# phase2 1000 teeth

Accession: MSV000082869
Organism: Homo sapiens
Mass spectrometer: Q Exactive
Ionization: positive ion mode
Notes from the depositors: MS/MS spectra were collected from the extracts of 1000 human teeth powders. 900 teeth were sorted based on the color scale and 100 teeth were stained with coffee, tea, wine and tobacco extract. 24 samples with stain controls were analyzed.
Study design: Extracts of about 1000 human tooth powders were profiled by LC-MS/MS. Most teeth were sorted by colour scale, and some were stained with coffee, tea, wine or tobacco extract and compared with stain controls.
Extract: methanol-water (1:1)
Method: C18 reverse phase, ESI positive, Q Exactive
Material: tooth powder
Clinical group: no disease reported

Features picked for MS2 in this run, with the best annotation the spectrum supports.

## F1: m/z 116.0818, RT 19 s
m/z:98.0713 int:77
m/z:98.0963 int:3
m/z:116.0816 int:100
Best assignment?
Ion C4H10N3O+, likely [M+H]+ of C4H9N3O; structure open.
Annotated peaks: 98.0713 = C4H8N3+ (H2O lost); 116.0816 = C4H10N3O+ precursor

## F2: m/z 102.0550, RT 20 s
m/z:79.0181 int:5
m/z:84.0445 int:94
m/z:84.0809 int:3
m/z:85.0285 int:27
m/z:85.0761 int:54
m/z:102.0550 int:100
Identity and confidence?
Ion C4H8NO2+, likely [M+H]+ of C4H7NO2; structure open.
Ranked candidates: 4-aminobut-2-enoic acid, NCC=CC(=O)O as [M+H]+: 0.08; .gamma.-Amino-.beta.-hydroxybutyric acid, NCC(O)CC(=O)O as [M+H-H2O]+: 0.06; 2-aminocyclopropane-1-carboxylic acid, NC1CC1C(=O)O as [M+H]+: 0.04; something else: 0.82
Annotated peaks: 84.0445 = C4H6NO+ (H2O lost); 85.0285 = C4H5O2+ (NH3 lost); 102.0550 = C4H8NO2+ precursor

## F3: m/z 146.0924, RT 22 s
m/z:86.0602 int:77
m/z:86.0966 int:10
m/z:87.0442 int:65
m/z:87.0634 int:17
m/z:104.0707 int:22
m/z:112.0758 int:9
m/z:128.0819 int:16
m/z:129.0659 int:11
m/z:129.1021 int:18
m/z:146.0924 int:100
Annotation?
Ion C5H12N3O2+, likely [M+H]+ of C5H11N3O2; structure open.
Ranked candidates for C5H11N3O2 [M+H]+: 4-guanidinobutanoic acid, NC(N)=NCCCC(=O)O: 0.28; 4-(hydrazinylmethylideneamino)butanoic acid, NN=CNCCCC(=O)O: 0.10; something else: 0.62
Annotated peaks: 86.0602 = C4H8NO+ (CH4N2O lost); 87.0442 = C4H7O2+ (CH5N3 lost); 104.0707 = C4H10NO2+ (CH2N2 lost); 128.0819 = C5H10N3O+ (H2O lost); 129.0659 = C5H9N2O2+ (NH3 lost); 146.0924 = C5H12N3O2+ precursor

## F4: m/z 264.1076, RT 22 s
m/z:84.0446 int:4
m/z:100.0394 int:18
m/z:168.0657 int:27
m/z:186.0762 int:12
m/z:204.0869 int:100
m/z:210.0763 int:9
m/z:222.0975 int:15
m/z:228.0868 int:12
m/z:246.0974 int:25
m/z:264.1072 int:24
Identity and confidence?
The ion is C10H18NO7+.
Annotated peaks: 100.0394 = C4H6NO2+ (C6H12O5 lost); 168.0657 = C8H10NO3+ (C2H8O4 lost); 186.0762 = C8H12NO4+ (C2H6O3 lost); 204.0869 = C8H14NO5+ (C2H4O2 lost); 210.0763 = C10H12NO4+ (3 H2O lost); 222.0975 = C8H16NO6+ (C2H2O lost); 228.0868 = C10H14NO5+ (2 H2O lost); 246.0974 = C10H16NO6+ (H2O lost); 264.1072 = C10H18NO7+ precursor

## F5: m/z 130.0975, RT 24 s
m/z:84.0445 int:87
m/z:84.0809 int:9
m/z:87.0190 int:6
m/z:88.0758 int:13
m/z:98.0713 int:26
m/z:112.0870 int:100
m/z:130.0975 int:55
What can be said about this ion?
The ion is C5H12N3O+. May be an in-source fragment.
Annotated peaks: 84.0445 = C4H6NO+ (CH6N2 lost); 88.0758 = C4H10NO+ (CH2N2 lost); 98.0713 = C4H8N3+ (CH4O lost); 112.0870 = C5H10N3+ (H2O lost); 130.0975 = C5H12N3O+ precursor

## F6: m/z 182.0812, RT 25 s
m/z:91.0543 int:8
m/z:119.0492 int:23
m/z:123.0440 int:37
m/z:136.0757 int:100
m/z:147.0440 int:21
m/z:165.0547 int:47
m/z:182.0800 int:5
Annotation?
C9H11NO3, seen as [M+H]+. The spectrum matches Tyrosine, NC(Cc1ccc(O)cc1)C(=O)O (MSI level 2). Class: Organic acids and derivatives / Carboxylic acids and derivatives.
Annotated peaks: 91.0543 = C7H7+ (C2H5NO3 lost); 119.0492 = C8H7O+ (CH5NO2 lost); 123.0440 = C7H7O2+ (C2H5NO lost); 136.0757 = C8H10NO+ (CH2O2 lost); 147.0440 = C9H7O2+ (H2O + NH3 lost); 165.0547 = C9H9O3+ (NH3 lost); 182.0800 = C9H12NO3+ precursor

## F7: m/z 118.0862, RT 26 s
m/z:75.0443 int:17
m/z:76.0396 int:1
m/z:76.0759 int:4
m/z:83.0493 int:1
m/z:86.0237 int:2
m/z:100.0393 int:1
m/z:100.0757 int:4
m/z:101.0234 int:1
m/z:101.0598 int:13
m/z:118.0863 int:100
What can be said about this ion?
The ion is C5H12NO2+.
Annotated peaks: 75.0443 = C3H7O2+ (C2H5N lost); 76.0396 = C2H6NO2+ (C3H6 lost); 76.0759 = C3H10NO+ (C2H2O lost); 83.0493 = C5H7O+ (H2O + NH3 lost); 100.0757 = C5H10NO+ (H2O lost); 101.0598 = C5H9O2+ (NH3 lost); 118.0863 = C5H12NO2+ precursor

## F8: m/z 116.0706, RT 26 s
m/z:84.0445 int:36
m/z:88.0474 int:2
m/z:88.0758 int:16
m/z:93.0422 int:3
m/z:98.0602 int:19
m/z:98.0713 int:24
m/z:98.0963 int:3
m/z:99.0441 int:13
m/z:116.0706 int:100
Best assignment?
The ion is C5H10NO2+. May be an in-source fragment.
Annotated peaks: 84.0445 = C4H6NO+ (CH4O lost); 88.0758 = C4H10NO+ (CO lost); 98.0602 = C5H8NO+ (H2O lost); 99.0441 = C5H7O2+ (NH3 lost); 116.0706 = C5H10NO2+ precursor

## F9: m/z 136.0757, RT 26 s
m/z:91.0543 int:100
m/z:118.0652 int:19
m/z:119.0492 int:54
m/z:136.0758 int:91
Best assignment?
The ion is C8H10NO+. May be an in-source fragment.
Annotated peaks: 91.0543 = C7H7+ (CH3NO lost); 118.0652 = C8H8N+ (H2O lost); 119.0492 = C8H7O+ (NH3 lost); 136.0758 = C8H10NO+ precursor

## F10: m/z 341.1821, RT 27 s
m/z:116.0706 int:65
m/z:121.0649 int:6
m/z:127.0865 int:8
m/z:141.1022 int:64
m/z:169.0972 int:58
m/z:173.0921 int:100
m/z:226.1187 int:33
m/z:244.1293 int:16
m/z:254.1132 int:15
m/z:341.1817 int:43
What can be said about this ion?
Ion C15H25N4O5+, likely [M+H]+ of C15H24N4O5; structure open. Likely class: Polypeptides.
Ranked candidates for C15H24N4O5 [M+H]+: CC(NC(=O)C1CCCN1)C(=O)NCC(=O)N1CCCC1C(=O)O (in silico): 0.21; something else: 0.79
Annotated peaks: 116.0706 = C5H10NO2+; 121.0649 = C8H9O+; 127.0865 = C6H11N2O+; 141.1022 = C7H13N2O+; 169.0972 = C8H13N2O2+ (C7H12N2O3 lost); 173.0921 = C7H13N2O3+ (C8H12N2O2 lost); 226.1187 = C10H16N3O3+ (C5H9NO2 lost); 244.1293 = C10H18N3O4+ (C5H7NO lost); 254.1132 = C11H16N3O4+ (C4H9NO lost); 341.1817 = C15H25N4O5+ precursor

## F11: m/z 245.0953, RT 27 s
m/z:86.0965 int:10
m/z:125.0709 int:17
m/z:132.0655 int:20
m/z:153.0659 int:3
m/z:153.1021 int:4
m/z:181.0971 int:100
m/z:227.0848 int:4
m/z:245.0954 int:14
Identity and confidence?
Ion C10H17N2O3S+, likely [M+H]+ of C10H16N2O3S; structure open. Likely class: Carboxylic acids and derivatives.
Ranked candidates for C10H16N2O3S [M+H]+: Cyclo(L-Pro-OMet), C[S+]([O-])CCC1NC(=O)C2CCCN2C1=O: 0.50; something else: 0.50
Annotated peaks: 86.0965 = C5H12N+ (C5H5NO3S lost); 125.0709 = C6H9N2O+ (C4H8O2S lost); 132.0655 = C5H10NO3+ (C5H7NS lost); 181.0971 = C9H13N2O2+ (CH4OS lost); 227.0848 = C10H15N2O2S+ (H2O lost); 245.0954 = C10H17N2O3S+ precursor

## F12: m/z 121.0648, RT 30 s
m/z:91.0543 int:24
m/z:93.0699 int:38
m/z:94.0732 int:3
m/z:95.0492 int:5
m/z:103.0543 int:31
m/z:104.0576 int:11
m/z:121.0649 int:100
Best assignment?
The ion is C8H9O+.
Annotated peaks: 91.0543 = C7H7+ (CH2O lost); 93.0699 = C7H9+ (CO lost); 95.0492 = C6H7O+ (C2H2 lost); 103.0543 = C8H7+ (H2O lost); 121.0649 = C8H9O+ precursor
